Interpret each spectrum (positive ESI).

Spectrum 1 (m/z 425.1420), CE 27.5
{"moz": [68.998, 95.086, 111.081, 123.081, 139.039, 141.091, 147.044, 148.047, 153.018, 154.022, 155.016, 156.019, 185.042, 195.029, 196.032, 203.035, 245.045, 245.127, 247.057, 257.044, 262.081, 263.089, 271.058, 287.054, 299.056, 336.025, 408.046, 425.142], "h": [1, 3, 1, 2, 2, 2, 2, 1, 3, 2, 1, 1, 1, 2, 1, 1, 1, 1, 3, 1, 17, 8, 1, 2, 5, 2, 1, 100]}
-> Ion C18H26NaO10+, likely [M+Na]+ of C18H26O10; structure open. Estimated probability 0.99.
Assigned peaks: 68.998 C3HO2+; 95.086 C7H11+; 111.081 C7H11O+; 123.081 C8H11O+; 139.039 C7H7O3+; 141.091 C8H13O2+; 147.044 C9H7O2+; 153.018 C7H5O4+; 185.042 C6H10NaO5+; 195.029 C9H7O5+; 203.035 C11H7O4+; 247.057 C11H12NaO5+; 262.081 C12H15NaO5+•; 263.089 C12H16NaO5+; 425.142 precursor
Ranked candidates for C18H26O10 [M+Na]+: COc1cc(COC=CCO)cc(OC)c1OC1OC(CO)C(O)C(O)C1O, p=0.08; COc1cc(C=CCO)c(OC)c(OC)c1OC1OC(CO)C(O)C(O)C1O (in silico), p=0.07; COC(=O)CCc1cc(OC)c(OC2OC(CO)C(O)C(O)C2O)c(OC)c1 (in silico), p=0.04; none of these, p=0.81

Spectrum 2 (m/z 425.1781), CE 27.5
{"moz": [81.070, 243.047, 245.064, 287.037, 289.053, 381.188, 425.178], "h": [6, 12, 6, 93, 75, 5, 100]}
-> Ion C19H30NaO9+, likely [M+Na]+ of C19H30O9; structure open. Estimated probability 0.98.
Assigned peaks: 81.070 C6H9+; 243.047 C8H12NaO7+; 245.064 C8H14NaO7+; 287.037 C9H12NaO9+; 289.053 C9H14NaO9+; 381.188 C18H30NaO7+ (loss of CO2); 425.178 precursor
Ranked candidates for C19H30O9 [M+Na]+: C=CC(C)(CCC=C(C)C)OC1OC(COC(=O)CC(=O)O)C(O)C(O)C1O, p=0.49; CC(C)=CCCC(C)=CCOC1OC(COC(=O)CC(=O)O)C(O)C(O)C1O, p=0.18; none of these, p=0.33

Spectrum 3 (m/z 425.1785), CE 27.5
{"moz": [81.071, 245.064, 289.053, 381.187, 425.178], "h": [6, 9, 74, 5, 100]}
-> Ion C19H30NaO9+, likely [M+Na]+ of C19H30O9; structure open. Estimated probability 0.96.
Assigned peaks: 81.071 C6H9+; 245.064 C8H14NaO7+; 289.053 C9H14NaO9+; 425.178 precursor
Ranked candidates for C19H30O9 [M+Na]+: C=CC(C)(CCC=C(C)C)OC1OC(COC(=O)CC(=O)O)C(O)C(O)C1O, p=0.30; CC(C)=CCCC(C)=CCOC1OC(COC(=O)CC(=O)O)C(O)C(O)C1O, p=0.26; none of these, p=0.44

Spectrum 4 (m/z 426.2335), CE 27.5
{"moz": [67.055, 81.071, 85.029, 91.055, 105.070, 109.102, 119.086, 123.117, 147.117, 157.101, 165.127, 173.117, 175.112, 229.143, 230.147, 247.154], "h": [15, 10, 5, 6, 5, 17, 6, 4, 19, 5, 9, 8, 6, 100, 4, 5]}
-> Ion C18H36NO10+, likely [M+NH4]+ of C18H32O10; structure open. Estimated probability 0.97.
Assigned peaks: 67.055 C5H7+; 81.071 C6H9+; 85.029 C4H5O2+; 91.055 C7H7+; 105.070 C8H9+; 109.102 C8H13+; 119.086 C9H11+; 123.117 C9H15+; 147.117 C11H15+; 157.101 C12H13+; 165.127 C11H17O+; 173.117 C9H17O3+; 175.112 C12H15O+; 229.143 C12H21O4+; 247.154 C12H23O5+

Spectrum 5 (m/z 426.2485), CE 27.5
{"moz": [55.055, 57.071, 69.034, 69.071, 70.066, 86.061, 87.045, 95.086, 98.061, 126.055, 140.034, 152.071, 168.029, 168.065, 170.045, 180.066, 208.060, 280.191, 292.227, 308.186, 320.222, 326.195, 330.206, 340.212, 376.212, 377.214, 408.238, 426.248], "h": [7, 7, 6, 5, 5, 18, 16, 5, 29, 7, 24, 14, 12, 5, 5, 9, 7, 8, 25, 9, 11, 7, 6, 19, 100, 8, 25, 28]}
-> Composition C22H36NO7+; not identified further. Estimated probability 0.95.
Assigned peaks: 55.055 C4H7+; 57.071 C4H9+; 69.034 C4H5O+; 69.071 C5H9+; 70.066 C4H8N+; 86.061 C4H8NO+; 87.045 C4H7O2+; 95.086 C7H11+; 98.061 C5H8NO+; 126.055 C6H8NO2+; 140.034 C6H6NO3+; 152.071 C8H10NO2+; 168.029 C7H6NO4+; 168.065 C8H10NO3+; 170.045 C7H8NO4+; 180.066 C9H10NO3+; 208.060 C10H10NO4+; 280.191 C16H26NO3+; 292.227 C18H30NO2+; 308.186 C17H26NO4+; 320.222 C19H30NO3+; 330.206 C20H28NO3+ (loss of C2H8O4); 340.212 C18H30NO5+ (loss of C4H6O2); 376.212 C21H30NO5+ (loss of CH6O2); 408.238 C22H34NO6+ (loss of H2O); 426.248 precursor

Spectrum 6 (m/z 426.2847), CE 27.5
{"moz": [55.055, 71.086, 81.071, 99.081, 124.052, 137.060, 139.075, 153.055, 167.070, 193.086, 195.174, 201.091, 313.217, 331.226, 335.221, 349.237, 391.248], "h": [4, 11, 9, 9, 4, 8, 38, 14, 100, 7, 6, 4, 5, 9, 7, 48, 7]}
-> Ion C23H40NO6+, likely [M+NH4]+ of C23H36O6; structure open. Estimated probability 0.97.
Assigned peaks: 55.055 C4H7+; 71.086 C5H11+; 81.071 C6H9+; 99.081 C6H11O+; 137.060 C8H9O2+; 139.075 C8H11O2+; 153.055 C8H9O3+; 167.070 C9H11O3+; 193.086 C11H13O3+; 195.174 C13H23O+; 201.091 C13H13O2+; 313.217 C21H29O2+; 331.226 C21H31O3+ (loss of C2H9NO3); 335.221 C20H31O4+ (loss of C3H9NO2); 349.237 C21H33O4+ (loss of C2H7NO2); 391.248 C23H35O5+ (loss of H2O + NH3)

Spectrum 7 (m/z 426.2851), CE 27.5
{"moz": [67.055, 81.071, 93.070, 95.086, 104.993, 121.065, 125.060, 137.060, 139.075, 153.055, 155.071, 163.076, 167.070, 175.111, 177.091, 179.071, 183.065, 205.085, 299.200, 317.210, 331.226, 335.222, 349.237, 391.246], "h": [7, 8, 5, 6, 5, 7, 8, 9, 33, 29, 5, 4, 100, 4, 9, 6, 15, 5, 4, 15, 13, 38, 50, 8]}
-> Ion C23H40NO6+, likely [M+NH4]+ of C23H36O6; structure open. Estimated probability 0.97.
Assigned peaks: 67.055 C5H7+; 81.071 C6H9+; 93.070 C7H9+; 95.086 C7H11+; 121.065 C8H9O+; 125.060 C7H9O2+; 137.060 C8H9O2+; 139.075 C8H11O2+; 153.055 C8H9O3+; 155.071 C8H11O3+; 163.076 C10H11O2+; 167.070 C9H11O3+; 175.111 C12H15O+; 177.091 C11H13O2+; 179.071 C10H11O3+; 183.065 C9H11O4+; 205.085 C12H13O3+; 299.200 C20H27O2+; 335.222 C20H31O4+ (loss of C3H9NO2); 349.237 C21H33O4+ (loss of C2H7NO2)

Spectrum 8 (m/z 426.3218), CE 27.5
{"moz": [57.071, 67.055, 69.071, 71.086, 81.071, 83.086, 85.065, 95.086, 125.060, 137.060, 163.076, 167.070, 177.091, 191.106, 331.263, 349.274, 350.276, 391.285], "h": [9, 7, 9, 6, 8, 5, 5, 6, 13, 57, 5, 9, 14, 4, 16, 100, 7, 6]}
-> Ion C24H44NO5+, likely [M+NH4]+ of C24H40O5; structure open. Estimated probability 0.99.
Assigned peaks: 57.071 C4H9+; 67.055 C5H7+; 69.071 C5H9+; 71.086 C5H11+; 81.071 C6H9+; 83.086 C6H11+; 85.065 C5H9O+; 95.086 C7H11+; 125.060 C7H9O2+; 137.060 C8H9O2+; 163.076 C10H11O2+; 167.070 C9H11O3+; 177.091 C11H13O2+; 191.106 C12H15O2+; 331.263 C22H35O2+ (loss of C2H9NO3); 349.274 C22H37O3+ (loss of C2H7NO2); 391.285 C24H39O4+ (loss of H2O + NH3)

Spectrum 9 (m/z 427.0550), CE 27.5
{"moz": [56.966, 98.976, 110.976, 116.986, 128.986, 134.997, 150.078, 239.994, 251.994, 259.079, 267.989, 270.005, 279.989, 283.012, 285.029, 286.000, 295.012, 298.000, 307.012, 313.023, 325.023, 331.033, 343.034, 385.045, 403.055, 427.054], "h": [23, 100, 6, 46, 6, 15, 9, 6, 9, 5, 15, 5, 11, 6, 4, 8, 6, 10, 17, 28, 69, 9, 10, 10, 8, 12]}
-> Not annotated.

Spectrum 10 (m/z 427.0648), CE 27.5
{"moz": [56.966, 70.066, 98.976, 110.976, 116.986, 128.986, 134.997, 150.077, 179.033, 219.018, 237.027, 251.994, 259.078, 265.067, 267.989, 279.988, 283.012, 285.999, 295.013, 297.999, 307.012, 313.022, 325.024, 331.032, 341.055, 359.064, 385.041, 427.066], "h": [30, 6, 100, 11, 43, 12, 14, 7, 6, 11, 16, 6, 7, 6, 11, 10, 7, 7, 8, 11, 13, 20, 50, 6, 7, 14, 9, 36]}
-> Unassigned.

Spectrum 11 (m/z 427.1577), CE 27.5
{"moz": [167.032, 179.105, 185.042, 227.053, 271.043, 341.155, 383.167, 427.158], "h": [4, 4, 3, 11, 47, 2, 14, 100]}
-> Ion C18H28NaO10+, likely [M+Na]+ of C18H28O10; structure open. Estimated probability 0.98.
Assigned peaks: 167.032 C6H8NaO4+; 179.105 C9H16NaO2+; 185.042 C6H10NaO5+; 227.053 C8H12NaO6+; 271.043 C9H12NaO8+; 383.167 C17H28NaO8+ (loss of CO2); 427.158 precursor

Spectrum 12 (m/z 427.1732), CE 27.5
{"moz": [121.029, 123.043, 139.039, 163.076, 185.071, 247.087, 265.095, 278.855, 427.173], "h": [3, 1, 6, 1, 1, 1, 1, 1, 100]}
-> Unassigned.

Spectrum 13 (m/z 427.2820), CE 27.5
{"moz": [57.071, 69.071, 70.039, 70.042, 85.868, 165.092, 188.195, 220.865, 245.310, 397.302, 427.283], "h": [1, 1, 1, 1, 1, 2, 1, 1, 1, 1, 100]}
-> No annotation.

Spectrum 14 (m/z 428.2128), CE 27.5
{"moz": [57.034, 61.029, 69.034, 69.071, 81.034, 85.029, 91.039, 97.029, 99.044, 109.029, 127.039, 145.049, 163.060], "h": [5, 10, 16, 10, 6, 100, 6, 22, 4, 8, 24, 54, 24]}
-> Ion C17H34NO11+, likely [M+NH4]+ of C17H30O11; structure open. Estimated probability 0.99.
Assigned peaks: 57.034 C3H5O+; 61.029 C2H5O2+; 69.034 C4H5O+; 69.071 C5H9+; 81.034 C5H5O+; 85.029 C4H5O2+; 91.039 C3H7O3+; 97.029 C5H5O2+; 99.044 C5H7O2+; 109.029 C6H5O2+; 127.039 C6H7O3+; 145.049 C6H9O4+; 163.060 C6H11O5+
Ranked candidates for C17H30O11 [M+NH4]+: CC(C)=CCOC1OC(COC2OC(CO)C(O)C(O)C2O)C(O)C(O)C1O, p=0.35; Lentztrehalose B, CC(C)=CCOC1C(CO)OC(OC2OC(CO)C(O)C(O)C2O)C(O)C1O, p=0.03; none of these, p=0.62

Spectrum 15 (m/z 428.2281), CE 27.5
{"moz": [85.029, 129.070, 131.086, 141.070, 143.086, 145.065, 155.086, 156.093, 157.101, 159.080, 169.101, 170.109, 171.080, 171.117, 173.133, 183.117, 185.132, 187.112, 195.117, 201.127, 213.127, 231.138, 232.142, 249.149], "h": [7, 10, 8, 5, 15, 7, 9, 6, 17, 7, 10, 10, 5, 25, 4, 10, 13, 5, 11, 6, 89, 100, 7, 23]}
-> Ion C21H34NO8+, likely [M+NH4]+ of C21H30O8; structure open. Estimated probability 0.94.
Assigned peaks: 85.029 C4H5O2+; 129.070 C10H9+; 131.086 C10H11+; 141.070 C11H9+; 143.086 C11H11+; 145.065 C10H9O+; 155.086 C12H11+; 157.101 C12H13+; 159.080 C11H11O+; 169.101 C13H13+; 171.080 C12H11O+; 171.117 C13H15+; 173.133 C13H17+; 183.117 C14H15+; 185.132 C14H17+; 187.112 C13H15O+; 195.117 C15H15+; 201.127 C14H17O+; 213.127 C15H17O+; 231.138 C15H19O2+; 249.149 C15H21O3+
Ranked candidates for C21H30O8 [M+NH4]+: Pteroside D, Cc1cc2c(c(C)c1CCOC1OC(CO)C(O)C(O)C1O)C(=O)C(C)(C)C2O, p=0.31; Pteroside A, Cc1cc2c(c(C)c1CCOC1OC(CO)C(O)C(O)C1O)C(=O)C(C)(CO)C2, p=0.24; Cc1cc2c(c(CO)c1CCOC1OC(CO)C(O)C(O)C1O)C(=O)C(C)C2C, p=0.04; none of these, p=0.41

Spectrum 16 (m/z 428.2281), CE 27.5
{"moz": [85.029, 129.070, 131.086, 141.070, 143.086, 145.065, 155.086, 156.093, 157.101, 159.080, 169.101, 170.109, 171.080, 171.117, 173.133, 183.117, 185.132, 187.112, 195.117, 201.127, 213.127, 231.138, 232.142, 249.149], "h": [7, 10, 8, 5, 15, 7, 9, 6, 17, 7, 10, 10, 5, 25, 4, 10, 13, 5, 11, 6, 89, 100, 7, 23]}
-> Ion C21H34NO8+, likely [M+NH4]+ of C21H30O8; structure open. Estimated probability 0.94.
Assigned peaks: 85.029 C4H5O2+; 129.070 C10H9+; 131.086 C10H11+; 141.070 C11H9+; 143.086 C11H11+; 145.065 C10H9O+; 155.086 C12H11+; 157.101 C12H13+; 159.080 C11H11O+; 169.101 C13H13+; 171.080 C12H11O+; 171.117 C13H15+; 173.133 C13H17+; 183.117 C14H15+; 185.132 C14H17+; 187.112 C13H15O+; 195.117 C15H15+; 201.127 C14H17O+; 213.127 C15H17O+; 231.138 C15H19O2+; 249.149 C15H21O3+
Ranked candidates for C21H30O8 [M+NH4]+: Pteroside D, Cc1cc2c(c(C)c1CCOC1OC(CO)C(O)C(O)C1O)C(=O)C(C)(C)C2O, p=0.31; Pteroside A, Cc1cc2c(c(C)c1CCOC1OC(CO)C(O)C(O)C1O)C(=O)C(C)(CO)C2, p=0.24; Cc1cc2c(c(CO)c1CCOC1OC(CO)C(O)C(O)C1O)C(=O)C(C)C2C, p=0.04; none of these, p=0.41

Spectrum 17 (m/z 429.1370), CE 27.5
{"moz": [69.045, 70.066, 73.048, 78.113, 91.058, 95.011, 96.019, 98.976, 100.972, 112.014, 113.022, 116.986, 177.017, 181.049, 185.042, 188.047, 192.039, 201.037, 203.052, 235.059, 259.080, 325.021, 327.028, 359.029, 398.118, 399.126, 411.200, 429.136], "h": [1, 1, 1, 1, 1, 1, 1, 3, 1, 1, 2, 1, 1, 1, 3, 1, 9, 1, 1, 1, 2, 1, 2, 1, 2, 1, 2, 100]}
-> Composition C17H26NaO11+; not identified further. Estimated probability 0.95.
Assigned peaks: 95.011 C3H4NaO2+; 113.022 C3H6NaO3+; 177.017 C7H6NaO4+; 181.049 C9H9O4+; 185.042 C6H10NaO5+; 192.039 C8H9NaO4+•; 201.037 C6H10NaO6+; 203.052 C6H12NaO6+; 398.118 C16H23NaO10+•; 399.126 C16H24NaO10+ (loss of CH2O); 429.136 precursor

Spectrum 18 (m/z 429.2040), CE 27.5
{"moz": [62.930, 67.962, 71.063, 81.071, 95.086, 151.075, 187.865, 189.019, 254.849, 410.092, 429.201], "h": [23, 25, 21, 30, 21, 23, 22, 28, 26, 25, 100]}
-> Unassigned.

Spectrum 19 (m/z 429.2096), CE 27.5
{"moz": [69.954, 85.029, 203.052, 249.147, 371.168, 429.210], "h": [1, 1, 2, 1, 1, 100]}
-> Ion C19H34NaO9+, likely [M+Na]+ of C19H34O9; structure open. Estimated probability 0.99.
Assigned peaks: 85.029 C4H5O2+; 203.052 C6H12NaO6+; 371.168 C16H28NaO8+ (loss of C3H6O); 429.210 precursor
Ranked candidates for C19H34O9 [M+Na]+: Kiwiionoside, CC(O)C=CC1(O)C(C)(C)CC(OC2OC(CO)C(O)C(O)C2O)CC1(C)O, p=0.15; none of these, p=0.85

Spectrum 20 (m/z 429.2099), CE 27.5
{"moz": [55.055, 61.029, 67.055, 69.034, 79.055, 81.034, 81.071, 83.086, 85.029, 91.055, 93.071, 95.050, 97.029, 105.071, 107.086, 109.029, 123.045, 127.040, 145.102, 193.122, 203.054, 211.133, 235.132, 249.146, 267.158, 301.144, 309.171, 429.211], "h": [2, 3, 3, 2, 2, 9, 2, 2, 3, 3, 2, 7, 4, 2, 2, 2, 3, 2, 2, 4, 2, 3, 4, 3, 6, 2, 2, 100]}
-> Composition C21H33O9+; not identified further. Estimated probability 0.96.
Assigned peaks: 55.055 C4H7+; 61.029 C2H5O2+; 67.055 C5H7+; 69.034 C4H5O+; 79.055 C6H7+; 81.034 C5H5O+; 81.071 C6H9+; 83.086 C6H11+; 85.029 C4H5O2+; 91.055 C7H7+; 93.071 C7H9+; 95.050 C6H7O+; 97.029 C5H5O2+; 105.071 C8H9+; 107.086 C8H11+; 109.029 C6H5O2+; 123.045 C7H7O2+; 127.040 C6H7O3+; 145.102 C11H13+; 193.122 C12H17O2+; 211.133 C12H19O3+; 235.132 C14H19O3+; 267.158 C15H23O4+; 301.144 C18H21O4+; 429.211 precursor

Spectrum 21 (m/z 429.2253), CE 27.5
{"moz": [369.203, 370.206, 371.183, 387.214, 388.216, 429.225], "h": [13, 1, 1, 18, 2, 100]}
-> Ion C23H34NaO6+, likely [M+Na]+ of C23H34O6; structure open. Estimated probability 0.98.
Assigned peaks: 369.203 C21H30NaO4+ (loss of C2H4O2); 371.183 C20H28NaO5+ (loss of C3H6O); 387.214 C21H32NaO5+ (loss of C2H2O); 429.225 precursor

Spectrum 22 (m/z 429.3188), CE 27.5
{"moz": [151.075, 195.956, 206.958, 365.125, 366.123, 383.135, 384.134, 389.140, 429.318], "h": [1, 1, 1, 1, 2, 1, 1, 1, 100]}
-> Unknown.

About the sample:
Source given for the study: Ardisia japonica
Instrument: Q Exactive
Data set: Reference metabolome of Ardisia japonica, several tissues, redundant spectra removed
